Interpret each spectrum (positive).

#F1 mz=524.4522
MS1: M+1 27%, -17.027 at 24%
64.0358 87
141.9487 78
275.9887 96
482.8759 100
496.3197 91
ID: No confident match or formula. It comes off at 25.5 min. CE 30.

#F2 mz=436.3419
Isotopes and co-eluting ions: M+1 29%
57.0698 10 C4H9+
71.0854 15 C5H11+
88.1115 1
104.9920 2
113.1321 3
149.0232 100 C8H5O3+
150.0267 2
167.0338 25 C8H7O4+
186.9951 1
209.0795 1
ID: C26H46NO4+; most likely C26H42O4 as [M+NH4]+. No structure assigned. Likely class: Benzene and substituted derivatives. Confidence 0.96. It comes off at 25.4 min. CE 30.

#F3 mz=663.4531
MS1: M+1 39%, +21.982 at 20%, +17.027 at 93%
97.9610 5
285.2631 4
383.1424 5
439.2027 27 C26H32O4P+
495.2660 100 C30H40O4P+
506.6796 5
516.4347 4
551.3286 50 C34H48O4P+
552.3394 6
607.3922 21
ID: Level 2: Tris(2,4-di-tert-butylphenyl)phosphate | C42H63O4P | [M+H]+ | CC(C)(C)c1ccc(OP(=O)(Oc2ccc(C(C)(C)C)cc2C(C)(C)C)Oc2ccc(C(C)(C)C)cc2C(C)(C)C)c(C(C)(C)C)c1. Belongs to Organic phosphoric acids and derivatives. It comes off at 25.5 min. CE 30.

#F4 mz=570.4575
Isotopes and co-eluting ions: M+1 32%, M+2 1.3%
87.0438 4
89.0595 91 C4H9O2+
107.0705 3
133.0857 100 C6H13O3+
149.1171 3
177.1120 30 C8H17O4+
221.1383 4
283.1754 3
327.2010 4
371.2275 23 C16H35O9+
ID: C29H64NO9+; most likely C29H60O9 as [M+NH4]+. No structure assigned. Likely class: Organooxygen compounds. Confidence 0.96. It comes off at 25.5 min. CE 30.
Structure candidates for C29H60O9 [M+NH4]+, most likely first: CCCCCCCCCCCC(C)OCCOCCOCCOCCOCCOCCOCCOCCO 0.26; CCCCCCCCCCCCCOCCOCCOCCOCCOCCOCCOCCOCCO 0.14; CCCCCCCCCCC(CC)OCCOCCOCCOCCOCCOCCOCCOCCO (in silico) 0.04; CCCCCCC(CCCCCC)OCCOCCOCCOCCOCCOCCOCCOCCO (in silico) 0.03; something else 0.53

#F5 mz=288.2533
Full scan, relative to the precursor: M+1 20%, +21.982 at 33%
88.0753 44 C4H10NO+
106.0861 100 C4H12NO2+
117.9429 6
227.2007 25 C14H27O2+
288.2545 13 C16H34NO3+ precursor
ID: [M+H]+ of C16H33NO3: Lauryl diethanolamide, CCCCCCCCCCCC(=O)N(CCO)CCO, or an isomer much like it. Likely class: Fatty Acyls. Confidence 0.99. It comes off at 25.5 min. CE 30.
Structure candidates for C16H33NO3 [M+H]+, most likely first: Lauryl diethanolamide, CCCCCCCCCCCC(=O)N(CCO)CCO 0.16; something else 0.84

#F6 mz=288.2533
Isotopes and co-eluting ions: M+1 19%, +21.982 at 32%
50.9043 6
50.9662 6
88.0757 46 C4H10NO+
106.0861 100 C4H12NO2+
227.2002 29 C14H27O2+
288.2539 11 C16H34NO3+ precursor
ID: [M+H]+ of C16H33NO3: Lauryl diethanolamide, CCCCCCCCCCCC(=O)N(CCO)CCO, or an isomer much like it. Likely class: Fatty Acyls. Confidence 0.99. It comes off at 25.3 min. CE 30.
Structure candidates for C16H33NO3 [M+H]+, most likely first: Lauryl diethanolamide, CCCCCCCCCCCC(=O)N(CCO)CCO 0.16; something else 0.84

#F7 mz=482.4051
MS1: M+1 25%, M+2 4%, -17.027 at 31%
89.0595 100
102.0436 10
133.0858 88
133.0976 14
177.1124 32
195.1239 13
283.1756 49 C12H27O7+
ID: C25H56NO7+; most likely C25H52O7 as [M+NH4]+. No structure assigned. Likely class: Organooxygen compounds. Confidence 0.92. It comes off at 25.4 min. CE 30.
Structure candidates for C25H52O7 [M+NH4]+, most likely first: CCCCCCCCCCCCCOCCOCCOCCOCCOCCOCCO 0.28; CCCCCCCCCCCC(C)OCCOCCOCCOCCOCCOCCO (in silico) 0.06; something else 0.66

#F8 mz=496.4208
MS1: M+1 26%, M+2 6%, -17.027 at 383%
88.1120 6
89.0595 88
102.1272 5
107.9668 4
133.0857 100
177.1120 27
195.1226 7 C8H19O5+
239.1494 7 C10H23O6+
283.1749 62 C12H27O7+
414.2718 6
ID: C26H58NO7+; most likely C26H54O7 as [M+NH4]+. No structure assigned. Likely class: Organooxygen compounds. Confidence 0.91. It comes off at 25.4 min. CE 30.
Structure candidates for C26H54O7 [M+NH4]+, most likely first: 3,6,9,12,15,18-Hexaoxadotriacontan-1-ol, CCCCCCCCCCCCCCOCCOCCOCCOCCOCCOCCO 0.30; CCCCCCCCCCCCC(C)OCCOCCOCCOCCOCCOCCO (in silico) 0.07; something else 0.63

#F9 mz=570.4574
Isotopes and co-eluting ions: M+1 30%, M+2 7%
89.0595 100 C4H9O2+
133.0857 99 C6H13O3+
177.1115 40 C8H17O4+
308.1514 7
326.0030 7
371.2290 20
440.2634 7
469.4941 8
512.2570 7
ID: C29H64NO9+; most likely C29H60O9 as [M+NH4]+. No structure assigned. Likely class: Organooxygen compounds. Confidence 0.94. It comes off at 25.3 min. CE 30.
Structure candidates for C29H60O9 [M+NH4]+, most likely first: CCCCCCCCCCCC(C)OCCOCCOCCOCCOCCOCCOCCOCCO 0.26; CCCCCCCCCCCCCOCCOCCOCCOCCOCCOCCOCCOCCO 0.14; CCCCCCCCCCC(CC)OCCOCCOCCOCCOCCOCCOCCOCCO (in silico) 0.04; CCCCCCC(CCCCCC)OCCOCCOCCOCCOCCOCCOCCOCCO (in silico) 0.03; something else 0.53

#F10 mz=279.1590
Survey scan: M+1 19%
57.0699 6 C4H9+
98.8998 6
149.0232 100 C8H5O3+
ID: Composition C16H23O4+; not identified further. Likely class: Benzene and substituted derivatives. Confidence 1.00. It comes off at 25.3 min. CE 30.
Structure candidates for C16H22O4 [M+H]+, most likely first: Dibutyl phthalate, CCCCOC(=O)c1ccccc1C(=O)OCCCC 0.32; Diisobutyl phthalate, CC(C)COC(=O)c1ccccc1C(=O)OCC(C)C 0.09; Octyl hydrogen phthalate, CCCCCCCCOC(=O)c1ccccc1C(=O)O 0.07; something else 0.52

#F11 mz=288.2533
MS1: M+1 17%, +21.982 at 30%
88.0754 46 C4H10NO+
106.0861 100 C4H12NO2+
113.9275 8
152.0814 7
185.9789 7
227.2018 28
288.2545 15 C16H34NO3+ precursor
ID: [M+H]+ of C16H33NO3: Lauryl diethanolamide, CCCCCCCCCCCC(=O)N(CCO)CCO, or an isomer much like it. Likely class: Fatty Acyls. Confidence 0.98. It comes off at 25.4 min. CE 30.
Structure candidates for C16H33NO3 [M+H]+, most likely first: Lauryl diethanolamide, CCCCCCCCCCCC(=O)N(CCO)CCO 0.16; something else 0.84

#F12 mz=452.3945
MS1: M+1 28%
89.0598 100
133.0864 77
239.1481 96 C10H23O6+
259.1800 30
345.3822 34
398.1848 40
436.7941 34
ID: C24H54NO6+; most likely C24H50O6 as [M+NH4]+. No structure assigned. Likely class: Organooxygen compounds. Confidence 0.93. It comes off at 25.3 min. CE 30.
Structure candidates for C24H50O6 [M+NH4]+, most likely first: CCCCCCCCCCCCCCOCCOCCOCCOCCOCCO 0.30; CCCCCCCCCCCCC(C)OCCOCCOCCOCCOCCO (in silico) 0.06; CCCCCCCCCCCC(CC)OCCOCCOCCOCCOCCO (in silico) 0.03; something else 0.61

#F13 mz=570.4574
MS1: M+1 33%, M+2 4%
89.0595 86 C4H9O2+
133.0857 100 C6H13O3+
177.1123 25 C8H17O4+
371.2285 18
ID: C29H64NO9+; most likely C29H60O9 as [M+NH4]+. No structure assigned. Likely class: Organooxygen compounds. Confidence 0.96. It comes off at 25.4 min. CE 30.
Structure candidates for C29H60O9 [M+NH4]+, most likely first: CCCCCCCCCCCC(C)OCCOCCOCCOCCOCCOCCOCCOCCO 0.26; CCCCCCCCCCCCCOCCOCCOCCOCCOCCOCCOCCOCCO 0.14; CCCCCCCCCCC(CC)OCCOCCOCCOCCOCCOCCOCCOCCO (in silico) 0.04; CCCCCCC(CCCCCC)OCCOCCOCCOCCOCCOCCOCCOCCO (in silico) 0.03; something else 0.53

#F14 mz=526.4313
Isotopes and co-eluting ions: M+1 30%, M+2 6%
89.0595 71
133.0858 100
177.1121 31
283.1740 9 C12H27O7+
327.2021 25
ID: C27H60NO8+; most likely C27H56O8 as [M+NH4]+. No structure assigned. Likely class: Organooxygen compounds. Confidence 0.99. It comes off at 25.4 min. CE 30.
Structure candidates for C27H56O8 [M+NH4]+, most likely first: CCCCCCCCCCCCCOCCOCCOCCOCCOCCOCCOCCO 0.19; CCCCCCCCCCCC(C)OCCOCCOCCOCCOCCOCCOCCO (in silico) 0.10; something else 0.71

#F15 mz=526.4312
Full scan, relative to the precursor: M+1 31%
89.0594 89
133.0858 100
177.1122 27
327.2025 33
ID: C27H60NO8+; most likely C27H56O8 as [M+NH4]+. No structure assigned. Likely class: Organooxygen compounds. Confidence 0.99. It comes off at 25.3 min. CE 30.
Structure candidates for C27H56O8 [M+NH4]+, most likely first: CCCCCCCCCCCCCOCCOCCOCCOCCOCCOCCOCCO 0.19; CCCCCCCCCCCC(C)OCCOCCOCCOCCOCCOCCOCCO (in silico) 0.10; something else 0.71

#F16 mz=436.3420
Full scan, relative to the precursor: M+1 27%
57.0698 8 C4H9+
71.0854 15 C5H11+
88.1116 1
89.0596 1
104.9919 2
113.1321 3
149.0231 100 C8H5O3+
167.0336 22 C8H7O4+
186.9960 1
209.0810 1
ID: C26H46NO4+; most likely C26H42O4 as [M+NH4]+. No structure assigned. Likely class: Benzene and substituted derivatives. Confidence 0.96. It comes off at 25.3 min. CE 30.

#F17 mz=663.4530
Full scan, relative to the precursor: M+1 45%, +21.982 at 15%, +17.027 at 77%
109.1235 4
196.7855 4
374.3382 5
383.1426 5
439.2049 22
495.2655 100 C30H40O4P+
496.2729 9
551.3274 47 C34H48O4P+
607.3872 21
ID: Neutral formula C42H63O4P ([M+H]+); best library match Tris(2,4-di-tert-butylphenyl)phosphate, SMILES CC(C)(C)c1ccc(OP(=O)(Oc2ccc(C(C)(C)C)cc2C(C)(C)C)Oc2ccc(C(C)(C)C)cc2C(C)(C)C)c(C(C)(C)C)c1. Class: Organic acids and derivatives / Organic phosphoric acids and derivatives. It comes off at 25.4 min. CE 30.

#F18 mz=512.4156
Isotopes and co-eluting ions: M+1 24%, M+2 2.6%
89.0596 100 C4H9O2+
133.0854 99 C6H13O3+
177.1134 33
245.9134 12
256.2639 14 C16H34NO+
327.2026 38
ID: C26H58NO8+; most likely C26H54O8 as [M+NH4]+. No structure assigned. Likely class: Organooxygen compounds. Confidence 0.96. It comes off at 25.3 min. CE 30.
Structure candidates for C26H54O8 [M+NH4]+, most likely first: Dodecylheptaglycol, CCCCCCCCCCCCOCCOCCOCCOCCOCCOCCOCCO 0.30; CCCCCCCCCCC(C)OCCOCCOCCOCCOCCOCCOCCO (in silico) 0.05; something else 0.65

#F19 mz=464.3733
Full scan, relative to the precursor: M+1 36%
59.0604 1
74.0963 100 C4H12N+
88.1119 11 C5H14N+
102.1272 2
149.0233 1
171.1379 2
ID: Ion formula probably C28H50NO4+. Confidence 0.78. It comes off at 25.4 min. CE 30.

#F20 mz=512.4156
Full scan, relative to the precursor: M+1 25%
89.0595 100 C4H9O2+
108.0335 12
133.0856 92 C6H13O3+
177.1123 31 C8H17O4+
327.2032 30
440.4944 13
ID: C26H58NO8+; most likely C26H54O8 as [M+NH4]+. No structure assigned. Likely class: Organooxygen compounds. Confidence 0.96. It comes off at 25.4 min. CE 30.
Structure candidates for C26H54O8 [M+NH4]+, most likely first: Dodecylheptaglycol, CCCCCCCCCCCCOCCOCCOCCOCCOCCOCCOCCO 0.30; CCCCCCCCCCC(C)OCCOCCOCCOCCOCCOCCOCCO (in silico) 0.05; something else 0.65

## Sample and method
Species: Caenorhabditis elegans
Mass spectrometer: Thermo Orbitrap ID-X Tribrid
Time: day 1 adult
Genotype: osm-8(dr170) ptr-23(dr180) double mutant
Medium: NGM plates with OP50, 51 mM NaCl
Method: positive mode lipidomics, C18
Material: whole worms (day 1 adults)
Sample: sample source: C.Elegans tissue
Data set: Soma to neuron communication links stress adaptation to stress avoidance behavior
